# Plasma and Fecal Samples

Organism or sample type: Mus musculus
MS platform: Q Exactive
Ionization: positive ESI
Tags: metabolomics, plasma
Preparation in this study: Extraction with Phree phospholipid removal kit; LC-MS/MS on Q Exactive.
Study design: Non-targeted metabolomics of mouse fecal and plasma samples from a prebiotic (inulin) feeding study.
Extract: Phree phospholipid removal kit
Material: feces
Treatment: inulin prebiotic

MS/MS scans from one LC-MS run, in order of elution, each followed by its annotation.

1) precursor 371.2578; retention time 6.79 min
#1 353.247/100 (C24H33O2+ (loss of H2O))
#2 371.258/64 (precursor)
#3 335.237/56 (C24H31O+ (loss of 2 H2O))
#4 317.227/17 (C24H29+ (loss of 3 H2O))
#5 159.117/13 (C12H15+)
#6 95.086/13 (C7H11+)
#7 211.148/12 (C16H19+ (loss of C8H16O3))
#8 197.133/12 (C15H17+ (loss of C9H18O3))
#9 81.071/12 (C6H9+)
#10 157.101/11 (C12H13+)
Result: The ion is C24H35O3+. Class: Steroids and steroid derivatives.

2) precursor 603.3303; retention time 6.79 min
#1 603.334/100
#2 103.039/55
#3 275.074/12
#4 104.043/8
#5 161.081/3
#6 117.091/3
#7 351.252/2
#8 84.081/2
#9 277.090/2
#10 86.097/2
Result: Not annotated.

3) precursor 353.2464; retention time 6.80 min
#1 271.169/100 (C18H23O2+ (loss of C6H10))
#2 335.237/75 (C24H31O+ (loss of H2O))
#3 235.148/73 (C18H19+ (loss of C6H14O2))
#4 253.159/65 (C18H21O+ (loss of C6H12O))
#5 317.227/49 (C24H29+ (loss of 2 H2O))
#6 297.185/39 (C20H25O2+ (loss of C4H8))
#7 245.154/34 (C16H21O2+ (loss of C8H12))
#8 143.086/27 (C11H11+)
#9 225.164/26 (C17H21+ (loss of C7H12O2))
#10 285.185/26 (C19H25O2+ (loss of C5H8))
Result: Precursor ion composition C24H33O2+; no structure assigned. Co-elutes with 1, which gives this ion as a fragment: possibly formed in the source.

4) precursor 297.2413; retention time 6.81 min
#1 279.232/100 (C18H31O2+ (loss of H2O))
#2 95.086/75 (C7H11+)
#3 81.071/75 (C6H9+)
#4 109.102/40 (C8H13+ (loss of C10H20O3))
#5 121.102/35 (C9H13+ (loss of C9H20O3))
#6 261.221/31 (C18H29O+ (loss of 2 H2O))
#7 93.070/27 (C7H9+)
#8 123.117/27 (C9H15+ (loss of C9H18O3))
#9 107.086/23 (C8H11+ (loss of C10H22O3))
#10 135.117/21 (C10H15+ (loss of C8H18O3))
Result: The ion is C18H33O3+.

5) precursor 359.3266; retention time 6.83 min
#1 324.290/100 (C20H38NO2+ (loss of H2O + NH3))
#2 341.316/95 (C20H41N2O2+ (loss of H2O))
#3 359.327/72 (precursor)
#4 95.086/9 (C7H11+)
#5 342.299/6 (C20H40NO3+ (loss of NH3))
#6 109.102/6 (C8H13+)
#7 81.071/6 (C6H9+)
#8 246.113/6
#9 306.279/5 (C20H36NO+ (loss of 2 H2O + NH3))
#10 86.097/5 (C5H12N+)
Result: Ion C20H43N2O3+, likely [M+H]+ of C20H42N2O3; structure open.
Candidates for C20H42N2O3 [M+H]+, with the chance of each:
NCCCCNC(=O)CCCCCCCCC(O)CCCCCCO (in silico): 0.08
NCCCCNC(=O)CCCCCCCC(O)CCCCCCCO (in silico): 0.07
not listed: 0.85

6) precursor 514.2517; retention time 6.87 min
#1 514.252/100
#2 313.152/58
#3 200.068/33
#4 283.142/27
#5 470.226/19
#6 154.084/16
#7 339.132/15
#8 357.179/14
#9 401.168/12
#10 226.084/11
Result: No confident match or formula.

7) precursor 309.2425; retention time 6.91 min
#1 277.216/100 (C18H29O2+ (loss of CH4O))
#2 99.081/40 (C6H11O+)
#3 93.070/39 (C7H9+)
#4 151.112/38 (C10H15O+ (loss of C9H18O2))
#5 107.086/38 (C8H11+)
#6 81.071/38 (C6H9+)
#7 125.096/34 (C8H13O+ (loss of C11H20O2))
#8 95.086/29 (C7H11+)
#9 121.101/27 (C9H13+ (loss of C10H20O3))
#10 109.102/27 (C8H13+)
Result: The ion is C19H33O3+.

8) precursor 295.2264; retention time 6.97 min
#1 277.216/100 (C18H29O2+ (loss of H2O))
#2 295.225/74 (precursor)
#3 81.070/33 (C6H9+)
#4 111.081/29 (C7H11O+ (loss of C11H20O2))
#5 151.112/29 (C10H15O+ (loss of C8H16O2))
#6 95.086/28 (C7H11+)
#7 93.070/27 (C7H9+)
#8 107.086/26 (C8H11+ (loss of C10H20O3))
#9 133.101/24 (C10H13+ (loss of C8H18O3))
#10 99.081/20 (C6H11O+ (loss of C12H20O2))
Result: Tentative: FA 18:3;O (C18H30O3, [M+H]+). (fatty acid)

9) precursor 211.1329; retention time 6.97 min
#1 81.034/100 (C5H5O+ (loss of C7H14O2))
#2 193.122/81 (C12H17O2+ (loss of H2O))
#3 95.050/49 (C6H7O+ (loss of C6H12O2))
#4 83.086/46 (C6H11+ (loss of C6H8O3))
#5 175.112/40 (C12H15O+ (loss of 2 H2O))
#6 147.117/35 (C11H15+ (loss of CH2O2 + H2O))
#7 157.101/33 (C12H13+ (loss of 3 H2O))
#8 81.070/33 (C6H9+ (loss of C6H10O3))
#9 83.050/33 (C5H7O+ (loss of C7H12O2))
#10 91.055/31 (C7H7+ (loss of C5H12O3))
Result: Formula only (level 4): ion C12H19O3+; adduct uncertain.

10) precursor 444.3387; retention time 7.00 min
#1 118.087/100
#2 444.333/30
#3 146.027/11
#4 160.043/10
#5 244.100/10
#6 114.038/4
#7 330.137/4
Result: Not annotated.

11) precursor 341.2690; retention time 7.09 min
#1 109.065/100 (C7H9O+)
#2 81.070/25 (C6H9+)
#3 95.050/25 (C6H7O+)
#4 121.101/24 (C9H13+)
#5 182.096/22
#6 93.070/20 (C7H9+)
#7 95.086/19 (C7H11+)
#8 109.102/18 (C8H13+)
#9 291.195/16
#10 107.086/14 (C8H11+)
Result: The ion is C20H37O4+.

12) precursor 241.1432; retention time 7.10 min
#1 227.128/100 (C12H19O4+ (loss of CH2))
#2 163.112/64 (C11H15O+ (loss of C2H6O3))
#3 135.117/37 (C10H15+ (loss of C3H6O4))
#4 145.101/19 (C11H13+ (loss of C2H8O4))
#5 95.086/15 (C7H11+ (loss of C6H10O4))
#6 181.122/14 (C11H17O2+ (loss of C2H4O2))
#7 107.086/11 (C8H11+ (loss of C5H10O4))
#8 93.070/11 (C7H9+ (loss of C6H12O4))
#9 121.101/10 (C9H13+ (loss of C4H8O4))
#10 81.070/5 (C6H9+ (loss of C7H12O4))
Result: Ion C13H21O4+, likely [M+H]+ of C13H20O4; structure open.

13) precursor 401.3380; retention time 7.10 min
#1 365.316/100 (C22H41N2O2+ (loss of 2 H2O))
#2 336.290/68 (C21H38NO2+ (loss of CH7NO2))
#3 383.327/53 (C22H43N2O3+ (loss of H2O))
#4 318.279/21 (C21H36NO+ (loss of CH9NO3))
#5 95.086/13 (C7H11+)
#6 81.070/11 (C6H9+)
#7 401.340/11 (precursor)
#8 121.102/8 (C9H13+)
#9 233.227/8
#10 109.102/7 (C8H13+)
Result: The ion is C22H45N2O4+.

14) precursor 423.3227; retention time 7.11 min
#1 423.321/100 (precursor)
#2 405.311/84 (C24H41N2O3+ (loss of H2O))
#3 114.092/53 (C6H12NO+)
#4 257.190/47
#5 131.118/45 (C6H15N2O+)
#6 157.097/30 (C7H13N2O2+)
#7 387.301/28 (C24H39N2O2+ (loss of 2 H2O))
#8 115.087/25 (C5H11N2O+)
#9 229.195/18 (C17H25+ (loss of C7H18N2O4))
#10 81.070/11 (C6H9+)
Result: Ion C24H43N2O4+, likely [M+H]+ of C24H42N2O4; structure open.

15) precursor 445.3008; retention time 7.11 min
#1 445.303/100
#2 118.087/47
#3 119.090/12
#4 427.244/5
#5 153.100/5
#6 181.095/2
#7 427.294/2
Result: Unknown.

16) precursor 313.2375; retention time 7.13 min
#1 295.227/100 (C18H31O3+ (loss of H2O))
#2 277.216/65 (C18H29O2+ (loss of 2 H2O))
#3 141.127/56
#4 99.081/29 (C6H11O+)
#5 169.122/24 (C10H17O2+ (loss of C8H16O2))
#6 81.070/16 (C6H9+)
#7 163.112/16 (C11H15O+ (loss of C7H18O3))
#8 135.117/15 (C10H15+ (loss of C8H18O4))
#9 109.102/14 (C8H13+)
#10 95.086/14 (C7H11+)
Result: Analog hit: FA 18:2;O | [M+H]+ | delta +15.9949 | +O. Likely C18H32O4, observed as [M+H]+. Reads as an extra oxygen (hydroxylated or oxidized form). The scaffold is a hypothesis.

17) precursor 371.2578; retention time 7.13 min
#1 353.247/100 (C24H33O2+ (loss of H2O))
#2 371.258/65 (precursor)
#3 335.237/61 (C24H31O+ (loss of 2 H2O))
#4 159.117/16 (C12H15+)
#5 211.148/14 (C16H19+ (loss of C8H16O3))
#6 133.101/14 (C10H13+)
#7 157.101/13 (C12H13+)
#8 229.159/13 (C16H21O+ (loss of C8H14O2))
#9 317.227/12 (C24H29+ (loss of 3 H2O))
#10 95.086/11 (C7H11+)
Result: The ion is C24H35O3+. Class: Steroids and steroid derivatives.

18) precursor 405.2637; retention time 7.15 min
#1 387.253/100 (C24H35O4+ (loss of H2O))
#2 369.242/94 (C24H33O3+ (loss of 2 H2O))
#3 341.247/94 (C23H33O2+ (loss of CH2O2 + H2O))
#4 105.070/83 (C8H9+)
#5 323.196/79
#6 341.206/72
#7 351.232/70 (C24H31O2+ (loss of 3 H2O))
#8 359.258/36 (C23H35O3+ (loss of CH2O2))
#9 145.101/34 (C11H13+)
#10 323.237/34 (C23H31O+ (loss of CH6O4))
Result: The ion is C24H37O5+. Class: Steroids and steroid derivatives.

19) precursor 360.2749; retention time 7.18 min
#1 173.117/100 (C9H17O3+ (loss of C10H21NO2))
#2 187.133/75 (C10H19O3+ (loss of C9H19NO2))
#3 275.200/59 (C18H27O2+ (loss of CH11NO3))
#4 109.102/57 (C8H13+)
#5 155.107/54 (C9H15O2+)
#6 107.086/48 (C8H11+)
#7 125.096/37 (C8H13O+)
#8 203.128/32 (C10H19O4+ (loss of C9H19NO))
#9 81.070/23 (C6H9+)
#10 97.102/22 (C7H13+)
Result: The ion is C19H38NO5+.

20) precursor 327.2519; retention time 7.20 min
#1 295.227/100 (C18H31O3+ (loss of CH4O))
#2 277.216/99 (C18H29O2+ (loss of CH6O2))
#3 135.117/51 (C10H15+ (loss of C9H20O4))
#4 121.101/50 (C9H13+)
#5 95.086/46 (C7H11+)
#6 107.086/41 (C8H11+)
#7 81.071/40 (C6H9+)
#8 141.127/38 (C9H17O+ (loss of C10H18O3))
#9 93.070/37 (C7H9+)
#10 109.102/34 (C8H13+)
Result: The ion is C19H35O4+.

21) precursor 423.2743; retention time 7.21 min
#1 405.264/100 (C24H37O5+ (loss of H2O))
#2 341.247/26 (C23H33O2+ (loss of CH6O4))
#3 351.232/17 (C24H31O2+ (loss of H8O4))
#4 323.237/14 (C23H31O+ (loss of CH8O5))
#5 93.070/13 (C7H9+)
#6 95.086/13 (C7H11+)
#7 145.101/11 (C11H13+)
#8 423.273/10 (precursor)
#9 369.242/10 (C24H33O3+ (loss of 3 H2O))
#10 159.117/8 (C12H15+)
Result: Ion C24H39O6+, likely [M+H]+ of C24H38O6; structure open.

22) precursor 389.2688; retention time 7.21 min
#1 389.269/100 (precursor)
#2 353.247/38 (C24H33O2+ (loss of 2 H2O))
#3 371.258/29 (C24H35O3+ (loss of H2O))
#4 335.237/24 (C24H31O+ (loss of 3 H2O))
#5 159.117/11 (C12H15+)
#6 147.117/10 (C11H15+)
#7 175.112/10 (C12H15O+)
#8 157.101/9 (C12H13+)
#9 135.117/8 (C10H15+)
#10 95.086/8 (C7H11+)
Result: The ion is C24H37O4+. Class: Steroids and steroid derivatives.

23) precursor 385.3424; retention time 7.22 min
#1 367.332/100 (C22H43N2O2+ (loss of H2O))
#2 350.305/67 (C22H40NO2+ (loss of H2O + NH3))
#3 385.342/11 (precursor)
#4 95.086/5 (C7H11+)
#5 81.070/4
#6 332.295/4
#7 121.101/3
#8 135.117/3
Result: Ion C22H45N2O3+, likely [M+H]+ of C22H44N2O3; structure open.

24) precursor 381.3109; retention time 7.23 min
#1 381.311/100 (precursor)
#2 363.300/68 (C22H39N2O2+ (loss of H2O))
#3 346.274/39 (C22H36NO2+ (loss of H2O + NH3))
#4 292.227/16 (C18H30NO2+ (loss of C4H11NO))
#5 364.284/14 (C22H38NO3+ (loss of NH3))
#6 275.200/10
#7 247.205/6 (C17H27O+ (loss of C5H14N2O2))
#8 163.075/6 (C10H11O2+)
#9 113.061/6
#10 151.075/5 (C9H11O2+)
Result: The ion is C22H41N2O3+.

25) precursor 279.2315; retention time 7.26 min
#1 81.071/100 (C6H9+ (loss of C12H22O2))
#2 95.086/99 (C7H11+ (loss of C11H20O2))
#3 109.102/47 (C8H13+ (loss of C10H18O2))
#4 123.117/27 (C9H15+ (loss of C9H16O2))
#5 121.101/24 (C9H13+ (loss of C9H18O2))
#6 93.070/21 (C7H9+ (loss of C11H22O2))
#7 107.086/17 (C8H11+ (loss of C10H20O2))
#8 135.117/17 (C10H15+ (loss of C8H16O2))
#9 261.221/17 (C18H29O+ (loss of H2O))
#10 137.133/16 (C10H17+ (loss of C8H14O2))
Result: The ion is C18H31O2+. Class: Fatty Acyls.

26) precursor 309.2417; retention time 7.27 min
#1 277.216/100 (C18H29O2+ (loss of CH4O))
#2 99.081/51 (C6H11O+)
#3 93.070/42 (C7H9+)
#4 125.096/42 (C8H13O+ (loss of C11H20O2))
#5 81.071/38 (C6H9+)
#6 107.086/37 (C8H11+)
#7 151.112/36 (C10H15O+ (loss of C9H18O2))
#8 97.102/34 (C7H13+)
#9 109.102/28 (C8H13+)
#10 95.086/28 (C7H11+)
Result: The ion is C19H33O3+. Class: Fatty Acyls.

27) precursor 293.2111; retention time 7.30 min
#1 293.211/100 (precursor)
#2 275.201/57 (C18H27O2+ (loss of H2O))
#3 81.071/48 (C6H9+)
#4 151.112/46 (C10H15O+ (loss of C8H14O2))
#5 95.086/46 (C7H11+ (loss of C11H18O3))
#6 109.102/24 (C8H13+ (loss of C10H16O3))
#7 93.070/24 (C7H9+)
#8 121.101/22 (C9H13+ (loss of C9H16O3))
#9 95.050/21 (C6H7O+ (loss of C12H22O2))
#10 107.086/20 (C8H11+ (loss of C10H18O3))
Result: The ion is C18H29O3+. Class: Fatty Acyls.

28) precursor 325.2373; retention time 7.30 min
#1 275.201/100 (C18H27O2+ (loss of CH6O2))
#2 293.211/62 (C18H29O3+ (loss of CH4O))
#3 307.227/53 (C19H31O3+ (loss of H2O))
#4 81.071/48 (C6H9+)
#5 95.086/46 (C7H11+)
#6 109.102/31 (C8H13+)
#7 121.101/29 (C9H13+)
#8 93.070/28 (C7H9+)
#9 119.086/27 (C9H11+)
#10 133.101/24 (C10H13+ (loss of C9H20O4))
Result: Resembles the [M+H-H2O]+ spectrum of FA 18:2;O3 (m/z 311.2217); the precursor differs by +CH2. Ion formula C19H33O4+. The scaffold is a hypothesis.

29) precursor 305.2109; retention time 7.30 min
#1 223.133/100 (C13H19O3+ (loss of C6H10))
#2 125.096/65 (C8H13O+ (loss of C11H16O2))
#3 305.211/64 (precursor)
#4 235.133/62 (C14H19O3+ (loss of C5H10))
#5 147.117/55 (C11H15+ (loss of C8H14O3))
#6 135.117/53 (C10H15+ (loss of C9H14O3))
#7 159.117/49 (C12H15+ (loss of C7H14O3))
#8 149.133/42 (C11H17+ (loss of C8H12O3))
#9 229.195/28 (C17H25+ (loss of C2H4O3))
#10 107.086/28 (C8H11+ (loss of C11H18O3))
Result: The ion is C19H29O3+.

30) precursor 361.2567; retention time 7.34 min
#1 293.211/100 (C18H29O3+ (loss of CH8O3))
#2 275.201/96 (C18H27O2+ (loss of CH10O4))
#3 81.070/30 (C6H9+)
#4 109.102/26 (C8H13+)
#5 121.101/26 (C9H13+)
#6 95.086/24 (C7H11+)
#7 257.190/21 (C18H25O+ (loss of CH12O5))
#8 133.101/20 (C10H13+)
#9 307.226/20 (C19H31O3+ (loss of 3 H2O))
#10 107.086/17 (C8H11+)
Result: Ion C19H37O6+, likely [M+H]+ of C19H36O6; structure open. Class: Fatty Acyls.

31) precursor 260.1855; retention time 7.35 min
#1 229.143/100 (C12H21O4+ (loss of CH5N))
#2 147.117/37 (C11H15+ (loss of C2H11NO4))
#3 165.127/19 (C11H17O+ (loss of C2H9NO3))
#4 243.159/9 (C13H23O4+ (loss of NH3))
#5 175.112/9 (C12H15O+ (loss of CH11NO3))
#6 193.122/8 (C12H17O2+ (loss of CH9NO2))
#7 211.133/7 (C12H19O3+ (loss of CH7NO))
#8 81.070/6 (C6H9+ (loss of C7H17NO4))
#9 123.117/6 (C9H15+ (loss of C4H11NO4))
#10 157.101/5 (C12H13+ (loss of CH13NO4))
Result: The ion is C13H26NO4+.

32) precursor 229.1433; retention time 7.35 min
#1 147.117/100 (C11H15+ (loss of CH6O4))
#2 229.143/97 (precursor)
#3 165.127/46 (C11H17O+ (loss of CH2O2 + H2O))
#4 175.112/23 (C12H15O+ (loss of 3 H2O))
#5 81.070/22 (C6H9+ (loss of C6H12O4))
#6 123.117/20 (C9H15+ (loss of C3H6O4))
#7 157.101/18 (C12H13+ (loss of H8O4))
#8 105.070/17 (C8H9+ (loss of C4H12O4))
#9 119.086/16 (C9H11+ (loss of C3H10O4))
#10 121.101/12 (C9H13+ (loss of C3H8O4))
Result: [M+H]+ of C12H20O4. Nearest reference: FA 12:2;O2; the fit is partial. (fatty acid) May be an in-source fragment of 31.

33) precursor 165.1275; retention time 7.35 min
#1 165.127/100 (precursor)
#2 147.117/71 (C11H15+ (loss of H2O))
#3 121.101/32 (C9H13+ (loss of C2H4O))
#4 119.086/25 (C9H11+ (loss of C2H6O))
#5 105.070/24 (C8H9+ (loss of C3H8O))
#6 81.071/23 (C6H9+ (loss of C5H8O))
#7 93.070/16 (C7H9+ (loss of C4H8O))
#8 107.086/15 (C8H11+ (loss of C3H6O))
#9 91.055/14 (C7H7+ (loss of C4H10O))
#10 97.065/11 (C6H9O+ (loss of C5H8))
Result: The ion is C11H17O+. Class: Organooxygen compounds. Possibly formed in the source.

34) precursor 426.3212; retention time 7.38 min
#1 355.263/100 (C24H35O2+ (loss of H9NO3))
#2 373.274/33 (C24H37O3+ (loss of 2 H2O + NH3))
#3 373.201/20
#4 355.195/17
#5 426.318/11 (precursor)
#6 337.252/7 (C24H33O+ (loss of H11NO4))
#7 213.164/6 (C16H21+)
#8 337.181/6
#9 95.086/6 (C7H11+)
#10 295.169/5
Result: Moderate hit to cholic acid, C12C(O)CC3CC(O)CCC3(C)C1CC(O)C1(C)C(C(C)CCC(=O)O)CCC21; C24H40O5 as [M+NH4]+. The formula is firmer than the structure. Class: Lipids and lipid-like molecules / Steroids and steroid derivatives.

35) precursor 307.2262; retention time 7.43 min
#1 151.112/100 (C10H15O+ (loss of C9H16O2))
#2 307.228/87 (precursor)
#3 275.201/77 (C18H27O2+ (loss of CH4O))
#4 95.050/53 (C6H7O+)
#5 95.086/50 (C7H11+)
#6 81.071/41 (C6H9+)
#7 163.112/41 (C11H15O+ (loss of C8H16O2))
#8 177.127/34 (C12H17O+ (loss of C7H14O2))
#9 93.070/30 (C7H9+)
#10 119.086/29 (C9H11+ (loss of C10H20O3))
Result: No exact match. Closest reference: FA 18:3;O2 ([M+H-H2O]+ 293.2111), shifted by +14.0157 (+CH2). That gives C19H31O3+. Probably one more CH2 (methylated form or homolog); the site is not known. The link is tentative.

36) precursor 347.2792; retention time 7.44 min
#1 279.232/100 (C18H31O2+ (loss of CH8O3))
#2 95.086/53 (C7H11+)
#3 81.070/45 (C6H9+)
#4 109.102/38 (C8H13+)
#5 261.221/35 (C18H29O+ (loss of CH10O4))
#6 123.117/21 (C9H15+)
#7 121.101/19 (C9H13+)
#8 135.117/16 (C10H15+)
#9 243.211/15 (C18H27+ (loss of CH12O5))
#10 147.117/12 (C11H15+)
Result: Ion C19H39O5+, likely [M+H]+ of C19H38O5; structure open.
Candidates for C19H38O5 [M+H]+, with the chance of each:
methyl 9,10,18-trihydroxyoctadecanoate, COC(=O)CCCCCCCC(O)C(O)CCCCCCCCO: 0.04
9,18-dihydroxy-10-methoxyoctadecanoic acid, COC(CCCCCCCCO)C(O)CCCCCCCC(=O)O: 0.04
10,18-dihydroxy-9-methoxyoctadecanoic acid, COC(CCCCCCCC(=O)O)C(O)CCCCCCCCO: 0.04
not listed: 0.88

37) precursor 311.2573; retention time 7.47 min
#1 95.086/100 (C7H11+)
#2 81.071/91 (C6H9+)
#3 293.212/61
#4 109.102/54 (C8H13+)
#5 275.201/43
#6 93.070/41 (C7H9+)
#7 279.232/41 (C18H31O2+ (loss of CH4O))
#8 121.102/40 (C9H13+ (loss of C10H22O3))
#9 107.086/29 (C8H11+)
#10 135.117/29 (C10H15+ (loss of C9H20O3))
Result: The ion is C19H35O3+.

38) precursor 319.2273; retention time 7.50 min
#1 273.221/100 (C19H29O+ (loss of CH2O2))
#2 255.211/66 (C19H27+ (loss of CH2O2 + H2O))
#3 319.227/53 (precursor)
#4 301.216/49 (C20H29O2+ (loss of H2O))
#5 109.102/27 (C8H13+)
#6 123.117/26 (C9H15+ (loss of C11H16O3))
#7 147.117/21 (C11H15+ (loss of C9H16O3))
#8 193.123/19 (C12H17O2+ (loss of C8H14O))
#9 199.148/19 (C15H19+ (loss of C5H12O3))
#10 151.112/18 (C10H15O+ (loss of C10H16O2))
Result: The ion is C20H31O3+.
